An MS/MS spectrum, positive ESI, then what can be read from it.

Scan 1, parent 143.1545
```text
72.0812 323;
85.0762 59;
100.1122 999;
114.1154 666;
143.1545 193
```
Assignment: Ion C8H19N2+, likely [M+H]+ of C8H18N2; structure open. RT = 1.9 min.
Peak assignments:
- 72.0812 C4H10N+ loss of C4H9N
- 85.0762 C4H9N2+ loss of C4H10
- 100.1122 C6H14N+ loss of C2H5N
- 143.1545 C8H19N2+ precursor

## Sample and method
MS platform: Q Exactive
Run type: pooled QC
Method: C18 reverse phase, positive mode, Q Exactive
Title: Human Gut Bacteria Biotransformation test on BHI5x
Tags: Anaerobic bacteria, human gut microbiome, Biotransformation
